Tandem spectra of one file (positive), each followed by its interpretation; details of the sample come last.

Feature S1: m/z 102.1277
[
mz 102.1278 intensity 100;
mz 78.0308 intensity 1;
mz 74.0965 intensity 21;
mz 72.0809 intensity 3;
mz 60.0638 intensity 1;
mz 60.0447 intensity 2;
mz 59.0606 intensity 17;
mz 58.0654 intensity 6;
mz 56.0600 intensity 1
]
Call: Likely formula C6H15N ([M+H]+, ion C6H16N+). tR 11.2 min.
Possible structures for C6H15N [M+H]+ (probability): 0.47 Triethylamine, CCN(CC)CC; 0.53 none of these
Annotated peaks: 58.0654: C3H8N+ loss of C3H8; 72.0809: C4H10N+ loss of C2H6; 74.0965: C4H12N+ loss of C2H4; 102.1278: precursor

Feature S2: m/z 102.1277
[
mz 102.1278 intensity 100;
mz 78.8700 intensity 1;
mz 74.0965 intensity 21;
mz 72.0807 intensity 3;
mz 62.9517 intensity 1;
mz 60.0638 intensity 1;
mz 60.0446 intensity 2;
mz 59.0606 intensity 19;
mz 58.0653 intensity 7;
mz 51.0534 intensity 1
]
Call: Likely formula C6H15N ([M+H]+, ion C6H16N+). Likely class: Organonitrogen compounds. tR 11.0 min.
Possible structures for C6H15N [M+H]+ (probability): 0.47 Triethylamine, CCN(CC)CC; 0.53 none of these
Annotated peaks: 58.0653: C3H8N+ loss of C3H8; 72.0807: C4H10N+ loss of C2H6; 74.0965: C4H12N+ loss of C2H4; 102.1278: precursor

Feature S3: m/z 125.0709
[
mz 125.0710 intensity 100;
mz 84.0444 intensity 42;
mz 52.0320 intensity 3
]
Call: The ion is C6H9N2O+. tR 11.2 min.
Annotated peaks: 84.0444: C4H6NO+ loss of C2H3N; 125.0710: precursor

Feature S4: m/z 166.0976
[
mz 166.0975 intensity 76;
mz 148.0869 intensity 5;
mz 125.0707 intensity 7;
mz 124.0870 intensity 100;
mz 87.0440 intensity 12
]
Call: Likely formula C8H11N3O ([M+H]+, ion C8H12N3O+). tR 10.9 min.
Possible structures for C8H11N3O [M+H]+ (probability): 0.07 CC(=O)Nc1ccc(C)c(N)n1 (in silico); 0.03 CC(=O)Nc1cc(C)cc(N)n1 (in silico); 0.90 none of these
Annotated peaks: 124.0870: C6H10N3+ loss of C2H2O; 125.0707: C6H9N2O+ loss of C2H3N; 148.0869: C8H10N3+ loss of H2O; 166.0975: precursor

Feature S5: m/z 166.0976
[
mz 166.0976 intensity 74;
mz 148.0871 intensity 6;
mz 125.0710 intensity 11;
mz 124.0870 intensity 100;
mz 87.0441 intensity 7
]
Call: Likely formula C8H11N3O ([M+H]+, ion C8H12N3O+). tR 11.1 min.
Annotated peaks: 124.0870: C6H10N3+ loss of C2H2O; 125.0710: C6H9N2O+ loss of C2H3N; 148.0871: C8H10N3+ loss of H2O; 166.0976: precursor

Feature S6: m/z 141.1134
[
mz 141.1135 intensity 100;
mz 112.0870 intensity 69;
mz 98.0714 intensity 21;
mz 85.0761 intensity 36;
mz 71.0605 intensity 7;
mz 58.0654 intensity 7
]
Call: Putatively Methenamine (C6H12N4, [M+H]+): C1N2CN3CN1CN(C2)C3. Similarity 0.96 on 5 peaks. tR 11.1 min.
Annotated peaks: 58.0654: C3H8N+ loss of C3H5N3; 71.0605: C3H7N2+ loss of C3H6N2; 85.0761: C4H9N2+ loss of C2H4N2; 98.0714: C4H8N3+ loss of C2H5N; 112.0870: C5H10N3+ loss of CH3N; 141.1135: precursor

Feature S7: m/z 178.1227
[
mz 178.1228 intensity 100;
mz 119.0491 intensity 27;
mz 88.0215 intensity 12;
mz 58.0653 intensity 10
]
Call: The ion is C11H16NO+. tR 11.1 min.
Possible structures for C11H16NO [M]+ (probability): 0.25 trimethyl(phenacyl)azanium, C[N+](C)(C)CC(=O)c1ccccc1; 0.11 (2-formylphenyl)methyl-trimethylazanium, C[N+](C)(C)Cc1ccccc1C=O; 0.05 trimethyl-(4-methylbenzoyl)azanium, Cc1ccc(C(=O)[N+](C)(C)C)cc1; 0.59 none of these
Annotated peaks: 58.0653: C3H8N+ loss of C8H8O; 119.0491: C8H7O+ loss of C3H9N; 178.1228: precursor

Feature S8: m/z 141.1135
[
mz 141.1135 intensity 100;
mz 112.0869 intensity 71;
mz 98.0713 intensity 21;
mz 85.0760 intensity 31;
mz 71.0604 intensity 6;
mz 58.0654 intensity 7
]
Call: C6H12N4, seen as [M+H]+. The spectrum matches Methenamine, C1N2CN3CN(C2)CN1C3 (MSI level 2). Compound class: Triazinanes. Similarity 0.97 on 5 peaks. tR 10.9 min.
Annotated peaks: 58.0654: C3H8N+ loss of C3H5N3; 71.0604: C3H7N2+ loss of C3H6N2; 85.0760: C4H9N2+ loss of C2H4N2; 98.0713: C4H8N3+ loss of C2H5N; 112.0869: C5H10N3+ loss of CH3N; 141.1135: precursor

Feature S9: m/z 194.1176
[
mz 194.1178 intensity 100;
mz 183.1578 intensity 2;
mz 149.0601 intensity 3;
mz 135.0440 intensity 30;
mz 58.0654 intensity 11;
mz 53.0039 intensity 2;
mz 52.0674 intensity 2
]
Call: Likely formula C11H15NO2 ([M+H]+, ion C11H16NO2+). tR 11.2 min.
Possible structures for C11H15NO2 [M+H]+ (probability): 0.12 1,3-Benzodioxolylbutanamine, CCC(N)Cc1ccc2c(c1)OCO2; 0.88 none of these
Annotated peaks: 58.0654: C3H8N+ loss of C8H8O2; 135.0440: C8H7O2+ loss of C3H9N; 149.0601: C9H9O2+ loss of C2H7N; 194.1178: precursor

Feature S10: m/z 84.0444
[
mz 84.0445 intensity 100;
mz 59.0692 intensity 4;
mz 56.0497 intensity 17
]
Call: The ion is C4H6NO+. May be an in-source fragment. tR 11.0 min.
Annotated peaks: 56.0497: C3H6N+ loss of CO; 84.0445: precursor

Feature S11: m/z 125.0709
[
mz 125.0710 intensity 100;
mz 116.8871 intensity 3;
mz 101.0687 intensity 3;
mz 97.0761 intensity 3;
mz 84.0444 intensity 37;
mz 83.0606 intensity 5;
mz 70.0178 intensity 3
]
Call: The ion is C6H9N2O+. tR 11.1 min.
Annotated peaks: 83.0606: C4H7N2+ loss of C2H2O; 84.0444: C4H6NO+ loss of C2H3N; 97.0761: C5H9N2+ loss of CO; 125.0710: precursor

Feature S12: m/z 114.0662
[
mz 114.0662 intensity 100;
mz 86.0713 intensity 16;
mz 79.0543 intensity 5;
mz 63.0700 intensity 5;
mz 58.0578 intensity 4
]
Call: Likely formula C4H7N3O ([M+H]+, ion C4H8N3O+). tR 11.2 min.
Possible structures for C4H7N3O [M+H]+ (probability): 0.30 Creatinine, CN1CC(=O)NC1=N; 0.70 none of these
Annotated peaks: 86.0713: C3H8N3+ loss of CO; 114.0662: precursor

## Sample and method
Source: Komagataella phaffii
Acquired on: Q Exactive HF
This injection: carbon isotope: 12C (unlabelled); method: HILIC BEH Amide, positive mode, ddMS2, Q Exactive HF
Study: Komagataella phaffii metabolites BEH Amide 10mM HCOONH4 15min
